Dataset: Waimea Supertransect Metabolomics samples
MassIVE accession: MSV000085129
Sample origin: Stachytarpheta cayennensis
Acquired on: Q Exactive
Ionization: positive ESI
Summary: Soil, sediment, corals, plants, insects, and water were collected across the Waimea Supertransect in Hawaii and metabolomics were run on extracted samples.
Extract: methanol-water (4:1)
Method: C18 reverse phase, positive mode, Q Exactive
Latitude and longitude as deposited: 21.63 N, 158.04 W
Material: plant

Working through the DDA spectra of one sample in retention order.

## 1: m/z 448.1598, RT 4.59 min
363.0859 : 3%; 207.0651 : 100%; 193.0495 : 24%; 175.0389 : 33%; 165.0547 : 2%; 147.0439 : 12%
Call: Ion formula probably C22H26NO9+.
Assigned peaks: 207.0651 C11H11O4+; 193.0495 C10H9O4+; 175.0389 C10H7O3+; 147.0439 C9H7O2+

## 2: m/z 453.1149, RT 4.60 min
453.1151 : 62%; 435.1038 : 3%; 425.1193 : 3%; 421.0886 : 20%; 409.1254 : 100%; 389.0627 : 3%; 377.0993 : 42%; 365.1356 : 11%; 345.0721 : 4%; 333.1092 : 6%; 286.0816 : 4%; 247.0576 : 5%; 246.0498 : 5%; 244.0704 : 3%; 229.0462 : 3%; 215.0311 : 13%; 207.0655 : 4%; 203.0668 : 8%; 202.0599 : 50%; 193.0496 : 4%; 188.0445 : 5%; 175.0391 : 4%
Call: C22H22NaO9+; most likely C22H22O9 as [M+Na]+. No structure assigned.
Assigned peaks: 453.1151 C22H22NaO9+ (precursor); 409.1254 C21H22NaO7+ (CO2 lost); 377.0993 C20H18NaO6+ (C2H4O3 lost); 365.1356 C20H22NaO5+ (C2O4 lost); 247.0576 C11H12NaO5+; 215.0311 C10H8NaO4+; 207.0655 C11H11O4+; 202.0599 C10H11NaO3+•; 193.0496 C10H9O4+; 175.0391 C10H7O3+

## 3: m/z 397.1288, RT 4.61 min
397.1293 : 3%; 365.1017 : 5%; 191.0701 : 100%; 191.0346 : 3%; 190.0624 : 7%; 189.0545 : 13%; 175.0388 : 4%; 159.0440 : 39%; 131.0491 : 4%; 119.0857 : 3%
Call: The ion is C22H21O7+.
Assigned peaks: 397.1293 C22H21O7+ (precursor); 365.1017 C21H17O6+ (CH4O lost); 191.0701 C11H11O3+; 189.0545 C11H9O3+; 175.0388 C10H7O3+; 159.0440 C10H7O2+; 131.0491 C9H7O+

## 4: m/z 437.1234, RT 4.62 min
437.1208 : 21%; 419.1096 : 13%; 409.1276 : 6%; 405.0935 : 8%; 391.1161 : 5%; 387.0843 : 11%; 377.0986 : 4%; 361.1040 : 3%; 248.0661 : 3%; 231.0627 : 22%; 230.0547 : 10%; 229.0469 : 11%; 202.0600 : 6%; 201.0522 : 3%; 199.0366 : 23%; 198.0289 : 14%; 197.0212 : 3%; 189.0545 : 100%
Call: Precursor ion composition C18H14FN10O3+; no structure assigned.
Assigned peaks: 437.1208 C18H14FN10O3+ (precursor); 409.1276 C17H14FN10O2+ (CO lost); 387.0843 C17H9N9O3+•; 231.0627 C9H7N6O2+; 229.0469 C9H5N6O2+

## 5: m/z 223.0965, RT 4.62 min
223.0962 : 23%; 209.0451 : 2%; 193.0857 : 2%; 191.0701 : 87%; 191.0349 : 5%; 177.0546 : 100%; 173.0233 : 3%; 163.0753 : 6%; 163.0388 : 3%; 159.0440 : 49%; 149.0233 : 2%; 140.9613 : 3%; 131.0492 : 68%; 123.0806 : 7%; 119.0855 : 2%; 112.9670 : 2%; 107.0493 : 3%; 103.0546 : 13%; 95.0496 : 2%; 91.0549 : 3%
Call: C12H15O4+; most likely C12H14O4 as [M+H]+. No structure assigned.
Chance of each structure for C12H14O4 [M+H]+: dimethyl 2-benzylpropanedioate, COC(=O)C(Cc1ccccc1)C(=O)OC (0.06); dimethyl 3,3a,6,6a-tetrahydropentalene-1,4-dicarboxylate, COC(=O)C1=CCC2C(C(=O)OC)=CCC12 (0.04); something else (0.90)
Assigned peaks: 223.0962 C12H15O4+ (precursor); 191.0701 C11H11O3+ (CH4O lost); 177.0546 C10H9O3+ (C2H6O lost); 163.0753 C10H11O2+ (C2H4O2 lost); 159.0440 C10H7O2+ (C2H8O2 lost); 131.0492 C9H7O+ (C3H8O3 lost); 123.0806 C8H11O+; 103.0546 C8H7+

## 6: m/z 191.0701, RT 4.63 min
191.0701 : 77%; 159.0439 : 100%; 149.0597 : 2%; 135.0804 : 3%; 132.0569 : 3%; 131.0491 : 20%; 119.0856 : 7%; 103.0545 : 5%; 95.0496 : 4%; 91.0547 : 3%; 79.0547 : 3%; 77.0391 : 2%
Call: Level 3: related to the [M+H-H2O]+ ion of Sinapyl alcohol, COc1cc(C=CCO)cc(OC)c1O, with -H2 (-2.0157 Da). Ion formula C11H11O3+. The formula is firmer than the structure. Possibly an in-source product of 3.
Assigned peaks: 191.0701 C11H11O3+ (precursor); 159.0439 C10H7O2+ (CH4O lost); 149.0597 C9H9O2+ (C2H2O lost); 135.0804 C9H11O+ (C2O2 lost); 131.0491 C9H7O+ (C2H4O2 lost); 119.0856 C9H11+ (C2O3 lost); 103.0545 C8H7+ (C3H4O3 lost); 95.0496 C6H7O+ (C5H4O2 lost); 91.0547 C7H7+; 79.0547 C6H7+; 77.0391 C6H5+

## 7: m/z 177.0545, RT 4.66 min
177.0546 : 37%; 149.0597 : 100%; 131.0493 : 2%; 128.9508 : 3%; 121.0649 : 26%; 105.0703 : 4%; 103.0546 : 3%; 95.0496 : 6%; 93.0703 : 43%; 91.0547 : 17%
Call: The ion is C10H9O3+. Likely class: Benzofurans.
Assigned peaks: 177.0546 C10H9O3+ (precursor); 149.0597 C9H9O2+ (CO lost); 121.0649 C8H9O+ (C2O2 lost); 95.0496 C6H7O+ (C4H2O2 lost); 93.0703 C7H9+ (C3O3 lost); 91.0547 C7H7+ (C3H2O3 lost)

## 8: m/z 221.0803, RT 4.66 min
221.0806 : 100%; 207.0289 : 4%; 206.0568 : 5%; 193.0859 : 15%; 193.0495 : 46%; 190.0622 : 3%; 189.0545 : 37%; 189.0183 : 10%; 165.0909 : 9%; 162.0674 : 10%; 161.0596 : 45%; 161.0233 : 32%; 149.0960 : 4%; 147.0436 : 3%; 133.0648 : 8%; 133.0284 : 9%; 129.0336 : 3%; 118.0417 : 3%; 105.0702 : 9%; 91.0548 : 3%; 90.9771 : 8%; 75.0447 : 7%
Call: The ion is C12H13O4+.
Assigned peaks: 221.0806 C12H13O4+ (precursor); 193.0859 C11H13O3+ (CO lost); 193.0495 C10H9O4+ (C2H4 lost); 189.0545 C11H9O3+ (CH4O lost); 165.0909 C10H13O2+ (C2O2 lost); 162.0674 C10H10O2+•; 161.0596 C10H9O2+ (C2H4O2 lost); 161.0233 C9H5O3+ (C3H8O lost); 149.0960 C10H13O+ (C2O3 lost); 147.0436 C9H7O2+ (C3H6O2 lost); 133.0648 C9H9O+ (C3H4O3 lost); 133.0284 C8H5O2+ (C4H8O2 lost); 129.0336 C9H5O+ (C3H8O3 lost); 105.0702 C8H9+; 91.0548 C7H7+; 75.0447 C3H7O2+

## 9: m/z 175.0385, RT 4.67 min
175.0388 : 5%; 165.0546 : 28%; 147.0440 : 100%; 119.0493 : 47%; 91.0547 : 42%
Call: The ion is C10H7O3+.
Assigned peaks: 175.0388 C10H7O3+ (precursor); 147.0440 C9H7O2+ (CO lost); 119.0493 C8H7O+ (C2O2 lost); 91.0547 C7H7+ (C3O3 lost)

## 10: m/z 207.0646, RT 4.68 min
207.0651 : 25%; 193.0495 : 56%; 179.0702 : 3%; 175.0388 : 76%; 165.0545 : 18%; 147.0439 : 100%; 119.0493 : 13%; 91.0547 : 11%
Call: The ion is C11H11O4+.
Assigned peaks: 207.0651 C11H11O4+ (precursor); 193.0495 C10H9O4+ (CH2 lost); 175.0388 C10H7O3+ (CH4O lost); 165.0545 C9H9O3+ (C2H2O lost); 147.0439 C9H7O2+ (C2H4O2 lost); 119.0493 C8H7O+ (C3H4O3 lost); 91.0547 C7H7+

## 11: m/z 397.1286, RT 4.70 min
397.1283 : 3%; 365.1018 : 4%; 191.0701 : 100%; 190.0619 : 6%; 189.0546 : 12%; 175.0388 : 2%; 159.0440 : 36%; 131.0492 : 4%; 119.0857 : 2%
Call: The ion is C22H21O7+.
Assigned peaks: 397.1283 C22H21O7+ (precursor); 365.1018 C21H17O6+ (CH4O lost); 191.0701 C11H11O3+; 189.0546 C11H9O3+; 159.0440 C10H7O2+

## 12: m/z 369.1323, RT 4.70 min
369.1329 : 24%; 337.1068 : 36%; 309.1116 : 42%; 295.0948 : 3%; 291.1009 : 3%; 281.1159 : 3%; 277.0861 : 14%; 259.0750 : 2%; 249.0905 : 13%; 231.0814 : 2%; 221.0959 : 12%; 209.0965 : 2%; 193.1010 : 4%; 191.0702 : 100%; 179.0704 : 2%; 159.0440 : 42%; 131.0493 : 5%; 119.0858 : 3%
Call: The ion is C21H21O6+.
Assigned peaks: 369.1329 C21H21O6+ (precursor); 337.1068 C20H17O5+ (CH4O lost); 277.0861 C18H13O3+ (C3H8O3 lost); 221.0959 C16H13O+; 191.0702 C11H11O3+; 159.0440 C10H7O2+; 131.0493 C9H7O+

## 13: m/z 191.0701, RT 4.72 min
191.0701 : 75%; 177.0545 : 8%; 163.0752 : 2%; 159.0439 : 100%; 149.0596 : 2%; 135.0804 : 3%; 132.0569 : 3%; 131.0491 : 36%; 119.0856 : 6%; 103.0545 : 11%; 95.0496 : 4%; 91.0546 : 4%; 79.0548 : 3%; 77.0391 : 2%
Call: The ion is C11H11O3+.
Assigned peaks: 191.0701 C11H11O3+ (precursor); 177.0545 C10H9O3+ (CH2 lost); 159.0439 C10H7O2+ (CH4O lost); 131.0491 C9H7O+ (C2H4O2 lost); 119.0856 C9H11+ (C2O3 lost); 103.0545 C8H7+ (C3H4O3 lost)

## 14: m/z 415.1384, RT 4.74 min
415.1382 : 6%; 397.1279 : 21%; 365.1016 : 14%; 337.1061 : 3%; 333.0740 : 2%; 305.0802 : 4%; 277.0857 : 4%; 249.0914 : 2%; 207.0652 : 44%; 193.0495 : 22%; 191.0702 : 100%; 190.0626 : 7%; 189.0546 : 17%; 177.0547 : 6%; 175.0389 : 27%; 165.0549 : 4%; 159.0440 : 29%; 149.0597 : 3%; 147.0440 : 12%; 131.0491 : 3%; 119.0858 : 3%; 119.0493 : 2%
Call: The ion is C22H23O8+.
Assigned peaks: 415.1382 C22H23O8+ (precursor); 397.1279 C22H21O7+ (H2O lost); 277.0857 C18H13O3+; 207.0652 C11H11O4+; 193.0495 C10H9O4+; 191.0702 C11H11O3+; 189.0546 C11H9O3+; 177.0547 C10H9O3+; 175.0389 C10H7O3+; 159.0440 C10H7O2+; 147.0440 C9H7O2+

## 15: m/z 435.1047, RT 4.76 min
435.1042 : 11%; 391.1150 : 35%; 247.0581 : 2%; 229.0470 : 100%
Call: The ion is C22H20NaO8+.
Assigned peaks: 435.1042 C22H20NaO8+ (precursor); 391.1150 C21H20NaO6+ (CO2 lost); 229.0470 C11H10NaO4+

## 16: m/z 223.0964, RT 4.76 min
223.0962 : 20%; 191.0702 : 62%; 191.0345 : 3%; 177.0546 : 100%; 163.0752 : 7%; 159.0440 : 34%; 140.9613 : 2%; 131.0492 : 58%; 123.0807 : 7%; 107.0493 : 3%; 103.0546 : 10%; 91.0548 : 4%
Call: C12H15O4+; most likely C12H14O4 as [M+H]+. No structure assigned.
Chance of each structure for C12H14O4 [M+H]+: dimethyl 2-benzylpropanedioate, COC(=O)C(Cc1ccccc1)C(=O)OC (0.06); dimethyl 3,3a,6,6a-tetrahydropentalene-1,4-dicarboxylate, COC(=O)C1=CCC2C(C(=O)OC)=CCC12 (0.04); something else (0.90)
Assigned peaks: 223.0962 C12H15O4+ (precursor); 191.0702 C11H11O3+ (CH4O lost); 177.0546 C10H9O3+ (C2H6O lost); 163.0752 C10H11O2+ (C2H4O2 lost); 159.0440 C10H7O2+ (C2H8O2 lost); 131.0492 C9H7O+ (C3H8O3 lost); 123.0807 C8H11O+; 103.0546 C8H7+

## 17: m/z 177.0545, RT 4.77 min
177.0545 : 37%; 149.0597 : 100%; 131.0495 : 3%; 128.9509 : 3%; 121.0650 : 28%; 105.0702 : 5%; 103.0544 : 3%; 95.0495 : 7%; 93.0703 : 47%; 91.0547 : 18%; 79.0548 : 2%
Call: The ion is C10H9O3+. Likely class: Benzofurans.
Assigned peaks: 177.0545 C10H9O3+ (precursor); 149.0597 C9H9O2+ (CO lost); 121.0650 C8H9O+ (C2O2 lost); 105.0702 C8H9+ (C2O3 lost); 95.0495 C6H7O+ (C4H2O2 lost); 93.0703 C7H9+ (C3O3 lost); 91.0547 C7H7+ (C3H2O3 lost)

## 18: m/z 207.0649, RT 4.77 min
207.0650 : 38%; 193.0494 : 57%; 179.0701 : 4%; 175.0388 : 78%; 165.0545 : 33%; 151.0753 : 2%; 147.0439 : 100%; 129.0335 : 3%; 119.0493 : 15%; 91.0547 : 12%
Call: The ion is C11H11O4+.
Assigned peaks: 207.0650 C11H11O4+ (precursor); 193.0494 C10H9O4+ (CH2 lost); 179.0701 C10H11O3+ (CO lost); 175.0388 C10H7O3+ (CH4O lost); 165.0545 C9H9O3+ (C2H2O lost); 147.0439 C9H7O2+ (C2H4O2 lost); 119.0493 C8H7O+ (C3H4O3 lost); 91.0547 C7H7+

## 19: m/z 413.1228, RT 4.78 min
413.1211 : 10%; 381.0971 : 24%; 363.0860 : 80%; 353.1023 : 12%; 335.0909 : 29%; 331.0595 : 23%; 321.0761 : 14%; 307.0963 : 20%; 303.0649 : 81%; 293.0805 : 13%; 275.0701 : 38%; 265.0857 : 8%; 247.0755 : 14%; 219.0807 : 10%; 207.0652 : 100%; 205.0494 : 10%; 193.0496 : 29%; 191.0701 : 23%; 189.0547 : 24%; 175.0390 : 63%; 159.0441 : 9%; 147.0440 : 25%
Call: The ion is C22H21O8+.
Assigned peaks: 413.1211 C22H21O8+ (precursor); 381.0971 C21H17O7+ (CH4O lost); 363.0860 C21H15O6+ (CH6O2 lost); 353.1023 C20H17O6+ (C2H4O2 lost); 321.0761 C19H13O5+ (C3H8O3 lost); 307.0963 C19H15O4+; 303.0649 C19H11O4+; 275.0701 C18H11O3+; 265.0857 C17H13O3+; 247.0755 C17H11O2+; 219.0807 C16H11O+; 207.0652 C11H11O4+; 205.0494 C11H9O4+; 193.0496 C10H9O4+; 191.0701 C11H11O3+; 189.0547 C11H9O3+; 175.0390 C10H7O3+; 159.0441 C10H7O2+; 147.0440 C9H7O2+

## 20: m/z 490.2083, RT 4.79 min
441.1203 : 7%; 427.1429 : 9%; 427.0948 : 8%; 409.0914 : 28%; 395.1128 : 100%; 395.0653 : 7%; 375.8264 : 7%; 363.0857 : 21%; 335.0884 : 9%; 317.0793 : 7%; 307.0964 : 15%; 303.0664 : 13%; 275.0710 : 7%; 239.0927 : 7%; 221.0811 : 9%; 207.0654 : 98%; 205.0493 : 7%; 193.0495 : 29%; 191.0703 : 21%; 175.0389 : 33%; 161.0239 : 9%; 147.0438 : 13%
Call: Unassigned.
